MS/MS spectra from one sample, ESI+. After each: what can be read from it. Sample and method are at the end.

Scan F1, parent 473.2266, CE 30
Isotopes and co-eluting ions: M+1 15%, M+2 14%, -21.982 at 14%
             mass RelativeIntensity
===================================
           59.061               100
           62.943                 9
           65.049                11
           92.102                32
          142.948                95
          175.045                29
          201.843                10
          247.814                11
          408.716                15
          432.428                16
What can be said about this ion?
Unassigned. tR 2.0 min.

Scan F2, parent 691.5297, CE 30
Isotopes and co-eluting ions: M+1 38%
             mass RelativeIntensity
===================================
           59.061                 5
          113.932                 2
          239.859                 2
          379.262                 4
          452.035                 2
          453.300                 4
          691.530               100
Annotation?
No annotation. tR 2.0 min.

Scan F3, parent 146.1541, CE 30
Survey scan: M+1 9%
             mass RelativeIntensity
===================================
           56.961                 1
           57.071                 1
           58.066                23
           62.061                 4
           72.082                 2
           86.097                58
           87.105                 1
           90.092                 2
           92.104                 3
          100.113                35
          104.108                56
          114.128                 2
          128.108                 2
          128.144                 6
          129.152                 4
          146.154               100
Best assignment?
Likely formula C8H19NO ([M+H]+, ion C8H20NO+). Estimated probability 0.90. tR 2.0 min.
Chance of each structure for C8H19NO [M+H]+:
  N-ethyl-N-propylpropan-1-amine oxide, CCC[N+]([O-])(CC)CCC: 0.31
  CCCC[N+](C)([O-])CCC (in silico): 0.06
  not listed: 0.63
Assigned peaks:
  m/z 58.066 C3H8N+ loss of C5H12O
  m/z 62.061 C2H8NO+ loss of C6H12
  m/z 86.097 C5H12N+ loss of C3H8O
  m/z 100.113 C6H14N+ loss of C2H6O
  m/z 104.108 C5H14NO+ loss of C3H6
  m/z 128.144 C8H18N+ loss of H2O
  m/z 146.154 precursor

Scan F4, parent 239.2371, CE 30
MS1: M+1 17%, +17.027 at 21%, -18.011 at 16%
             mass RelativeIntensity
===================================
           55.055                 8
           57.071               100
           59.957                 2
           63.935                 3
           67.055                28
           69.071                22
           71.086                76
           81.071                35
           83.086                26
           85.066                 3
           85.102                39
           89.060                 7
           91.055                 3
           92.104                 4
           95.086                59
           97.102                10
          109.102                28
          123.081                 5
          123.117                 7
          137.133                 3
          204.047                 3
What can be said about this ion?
The ion is C16H31O+. Estimated probability 1.00. tR 2.1 min.
Assigned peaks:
  m/z 55.055 C4H7+
  m/z 57.071 C4H9+
  m/z 67.055 C5H7+
  m/z 69.071 C5H9+
  m/z 71.086 C5H11+
  m/z 81.071 C6H9+
  m/z 83.086 C6H11+
  m/z 85.102 C6H13+
  m/z 95.086 C7H11+
  m/z 97.102 C7H13+
  m/z 109.102 C8H13+
  m/z 123.117 C9H15+

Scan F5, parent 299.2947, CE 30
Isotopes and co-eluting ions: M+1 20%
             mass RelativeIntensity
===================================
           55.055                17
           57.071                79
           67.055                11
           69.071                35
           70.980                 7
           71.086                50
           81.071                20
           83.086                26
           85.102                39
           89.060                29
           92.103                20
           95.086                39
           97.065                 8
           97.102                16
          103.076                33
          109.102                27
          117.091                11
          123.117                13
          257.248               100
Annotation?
Likely formula C19H38O2 ([M+H]+, ion C19H39O2+). Estimated probability 0.94. tR 2.1 min.
Assigned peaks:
  m/z 55.055 C4H7+
  m/z 57.071 C4H9+
  m/z 67.055 C5H7+
  m/z 69.071 C5H9+
  m/z 71.086 C5H11+
  m/z 81.071 C6H9+
  m/z 83.086 C6H11+
  m/z 85.102 C6H13+
  m/z 95.086 C7H11+
  m/z 97.065 C6H9O+
  m/z 97.102 C7H13+
  m/z 103.076 C5H11O2+
  m/z 109.102 C8H13+
  m/z 117.091 C6H13O2+
  m/z 123.117 C9H15+
  m/z 257.248 C16H33O2+ loss of C3H6

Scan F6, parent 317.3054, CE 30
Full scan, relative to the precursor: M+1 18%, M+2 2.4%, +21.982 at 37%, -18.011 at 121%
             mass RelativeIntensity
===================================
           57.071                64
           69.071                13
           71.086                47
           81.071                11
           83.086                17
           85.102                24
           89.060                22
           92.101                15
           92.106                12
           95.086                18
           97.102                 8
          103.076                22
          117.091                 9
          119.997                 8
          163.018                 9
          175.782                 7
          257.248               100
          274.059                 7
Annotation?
Best ion formula, uncertain: C19H41O3+. Estimated probability 0.53. tR 2.1 min.
Assigned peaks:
  m/z 57.071 C4H9+
  m/z 69.071 C5H9+
  m/z 71.086 C5H11+
  m/z 81.071 C6H9+
  m/z 83.086 C6H11+
  m/z 85.102 C6H13+
  m/z 95.086 C7H11+
  m/z 97.102 C7H13+
  m/z 103.076 C5H11O2+
  m/z 117.091 C6H13O2+
  m/z 257.248 C16H33O2+ loss of C3H8O

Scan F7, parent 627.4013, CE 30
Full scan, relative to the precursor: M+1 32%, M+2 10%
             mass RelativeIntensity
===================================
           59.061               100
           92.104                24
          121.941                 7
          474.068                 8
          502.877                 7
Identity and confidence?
Unassigned. tR 2.1 min.

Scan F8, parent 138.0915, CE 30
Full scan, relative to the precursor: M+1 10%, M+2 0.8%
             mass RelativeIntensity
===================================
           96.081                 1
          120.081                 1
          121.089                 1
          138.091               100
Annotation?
The ion is C8H12NO+. Estimated probability 1.00. tR 2.1 min.
Chance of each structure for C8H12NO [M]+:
  1-hydroxy-2,4,6-trimethylpyridin-1-ium, Cc1cc(C)[n+](O)c(C)c1: 0.13
  1-hydroxy-2,3,6-trimethylpyridin-1-ium, Cc1ccc(C)[n+](O)c1C: 0.10
  1-hydroxy-2,3,4-trimethylpyridin-1-ium, Cc1cc[n+](O)c(C)c1C: 0.06
  not listed: 0.71
Assigned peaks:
  m/z 96.081 C6H10N+ loss of C2H2O
  m/z 120.081 C8H10N+ loss of H2O
  m/z 121.089 C8H11N+•
  m/z 138.091 precursor

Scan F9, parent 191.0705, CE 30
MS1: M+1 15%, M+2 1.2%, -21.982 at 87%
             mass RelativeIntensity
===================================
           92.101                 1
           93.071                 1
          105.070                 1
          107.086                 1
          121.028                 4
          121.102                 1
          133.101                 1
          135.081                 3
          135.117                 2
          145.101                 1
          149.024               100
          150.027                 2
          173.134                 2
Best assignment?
The ion is C11H11O3+. Estimated probability 0.96. tR 2.1 min.
Assigned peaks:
  m/z 149.024 C8H5O3+ loss of C3H6

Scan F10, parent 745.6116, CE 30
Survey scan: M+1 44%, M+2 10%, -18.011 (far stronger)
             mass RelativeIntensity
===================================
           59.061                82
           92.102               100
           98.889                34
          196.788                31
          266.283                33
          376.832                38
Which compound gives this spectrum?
Unknown. tR 2.1 min.

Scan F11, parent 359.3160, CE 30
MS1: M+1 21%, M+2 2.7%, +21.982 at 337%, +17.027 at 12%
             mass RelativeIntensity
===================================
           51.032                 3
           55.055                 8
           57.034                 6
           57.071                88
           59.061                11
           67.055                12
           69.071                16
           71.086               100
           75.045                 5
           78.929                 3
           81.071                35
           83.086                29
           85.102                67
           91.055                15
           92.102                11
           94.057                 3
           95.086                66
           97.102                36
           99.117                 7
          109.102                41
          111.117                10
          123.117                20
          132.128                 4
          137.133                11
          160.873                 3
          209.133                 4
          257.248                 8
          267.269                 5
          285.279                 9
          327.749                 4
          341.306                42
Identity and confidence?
MG 18:0, C21H42O4, [M+H]+ (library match). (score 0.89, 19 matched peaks). tR 2.1 min.
Assigned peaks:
  m/z 55.055 C4H7+
  m/z 57.034 C3H5O+
  m/z 57.071 C4H9+
  m/z 67.055 C5H7+
  m/z 69.071 C5H9+
  m/z 71.086 C5H11+
  m/z 75.045 C3H7O2+
  m/z 81.071 C6H9+
  m/z 83.086 C6H11+
  m/z 85.102 C6H13+
  m/z 95.086 C7H11+
  m/z 97.102 C7H13+
  m/z 99.117 C7H15+
  m/z 109.102 C8H13+
  m/z 111.117 C8H15+
  m/z 123.117 C9H15+
  m/z 137.133 C10H17+
  m/z 341.306 C21H41O3+ loss of H2O

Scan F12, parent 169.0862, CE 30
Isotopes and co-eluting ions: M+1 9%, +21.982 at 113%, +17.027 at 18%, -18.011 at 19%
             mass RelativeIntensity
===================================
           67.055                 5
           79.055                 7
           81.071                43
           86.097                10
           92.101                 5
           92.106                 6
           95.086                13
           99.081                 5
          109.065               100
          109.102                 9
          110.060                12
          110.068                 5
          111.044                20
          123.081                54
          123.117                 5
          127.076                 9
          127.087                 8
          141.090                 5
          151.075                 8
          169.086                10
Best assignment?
Formula only (level 4): ion C9H13O3+; adduct uncertain. tR 2.2 min.
Assigned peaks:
  m/z 67.055 C5H7+
  m/z 79.055 C6H7+ loss of C3H6O3
  m/z 81.071 C6H9+ loss of C3H4O3
  m/z 95.086 C7H11+ loss of C2H2O3
  m/z 99.081 C6H11O+ loss of C3H2O2
  m/z 109.065 C7H9O+ loss of C2H4O2
  m/z 111.044 C6H7O2+ loss of C3H6O
  m/z 123.081 C8H11O+ loss of CH2O2
  m/z 127.076 C7H11O2+ loss of C2H2O
  m/z 169.086 precursor

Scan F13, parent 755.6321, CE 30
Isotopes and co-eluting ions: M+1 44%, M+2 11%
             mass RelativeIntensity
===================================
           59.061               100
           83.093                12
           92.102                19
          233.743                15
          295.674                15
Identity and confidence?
Unknown. tR 2.2 min.

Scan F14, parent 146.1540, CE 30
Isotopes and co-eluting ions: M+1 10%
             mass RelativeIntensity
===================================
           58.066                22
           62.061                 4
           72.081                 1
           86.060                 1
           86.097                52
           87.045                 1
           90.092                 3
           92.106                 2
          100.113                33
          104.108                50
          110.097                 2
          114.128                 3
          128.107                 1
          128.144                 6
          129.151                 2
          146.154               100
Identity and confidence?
Likely formula C8H19NO ([M+H]+, ion C8H20NO+). Class: Organonitrogen compounds. Estimated probability 0.90. tR 2.2 min.
Chance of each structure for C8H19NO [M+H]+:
  N-ethyl-N-propylpropan-1-amine oxide, CCC[N+]([O-])(CC)CCC: 0.31
  CCCC[N+](C)([O-])CCC (in silico): 0.06
  not listed: 0.63
Assigned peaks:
  m/z 58.066 C3H8N+ loss of C5H12O
  m/z 62.061 C2H8NO+ loss of C6H12
  m/z 86.097 C5H12N+ loss of C3H8O
  m/z 90.092 C4H12NO+ loss of C4H8
  m/z 100.113 C6H14N+ loss of C2H6O
  m/z 104.108 C5H14NO+ loss of C3H6
  m/z 114.128 C7H16N+ loss of CH4O
  m/z 128.144 C8H18N+ loss of H2O
  m/z 146.154 precursor

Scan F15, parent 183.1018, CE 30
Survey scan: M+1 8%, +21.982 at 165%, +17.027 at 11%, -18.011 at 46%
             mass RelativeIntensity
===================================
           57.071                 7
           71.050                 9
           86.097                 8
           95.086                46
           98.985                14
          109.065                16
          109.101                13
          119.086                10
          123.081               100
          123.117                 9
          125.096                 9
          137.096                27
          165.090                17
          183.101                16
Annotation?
Likely formula C10H14O3 ([M+H]+, ion C10H15O3+). Estimated probability 0.84. tR 2.2 min.
Assigned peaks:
  m/z 57.071 C4H9+
  m/z 71.050 C4H7O+
  m/z 95.086 C7H11+ loss of C3H4O3
  m/z 109.065 C7H9O+ loss of C3H6O2
  m/z 109.101 C8H13+ loss of C2H2O3
  m/z 119.086 C9H11+ loss of CH2O2 + H2O
  m/z 123.081 C8H11O+ loss of C2H4O2
  m/z 125.096 C8H13O+ loss of C2H2O2
  m/z 137.096 C9H13O+ loss of CH2O2
  m/z 183.101 precursor

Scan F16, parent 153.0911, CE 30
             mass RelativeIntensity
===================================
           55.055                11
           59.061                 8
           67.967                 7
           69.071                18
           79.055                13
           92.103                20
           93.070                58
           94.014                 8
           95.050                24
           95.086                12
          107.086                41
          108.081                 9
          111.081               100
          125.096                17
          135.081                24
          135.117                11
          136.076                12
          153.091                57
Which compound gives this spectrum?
The ion is C9H13O2+. Estimated probability 1.00. tR 2.2 min.
Assigned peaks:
  m/z 55.055 C4H7+ loss of C5H6O2
  m/z 69.071 C5H9+ loss of C4H4O2
  m/z 79.055 C6H7+ loss of C3H6O2
  m/z 93.070 C7H9+ loss of C2H4O2
  m/z 95.050 C6H7O+ loss of C3H6O
  m/z 95.086 C7H11+ loss of C2H2O2
  m/z 107.086 C8H11+ loss of CH2O2
  m/z 111.081 C7H11O+ loss of C2H2O
  m/z 125.096 C8H13O+ loss of CO
  m/z 135.081 C9H11O+ loss of H2O
  m/z 153.091 precursor

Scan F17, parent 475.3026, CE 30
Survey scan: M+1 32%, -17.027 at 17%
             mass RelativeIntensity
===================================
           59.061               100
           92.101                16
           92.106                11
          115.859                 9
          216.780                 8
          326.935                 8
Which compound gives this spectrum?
Unknown. tR 2.3 min.

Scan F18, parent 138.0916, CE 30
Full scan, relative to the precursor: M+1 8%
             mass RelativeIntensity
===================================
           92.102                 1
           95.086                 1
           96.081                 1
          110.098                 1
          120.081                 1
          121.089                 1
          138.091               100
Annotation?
The ion is C8H12NO+. Estimated probability 0.98. tR 2.3 min.
Assigned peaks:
  m/z 95.086 C7H11+ loss of HNCO
  m/z 96.081 C6H10N+ loss of C2H2O
  m/z 110.098 C7H12N+ loss of CO
  m/z 120.081 C8H10N+ loss of H2O
  m/z 121.089 C8H11N+•
  m/z 138.091 precursor

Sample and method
Sample origin: Homo sapiens
MS platform: Thermo Q Exactive Orbitrap
Sample: extract: methanol; strain: A375; material: melanoma cells; method: positive ion mode, C18 reversed phase; chromatography: Reversed phase; Phenomenex Kinetex C18 (30 x 2.1mm,1.7 um)
Data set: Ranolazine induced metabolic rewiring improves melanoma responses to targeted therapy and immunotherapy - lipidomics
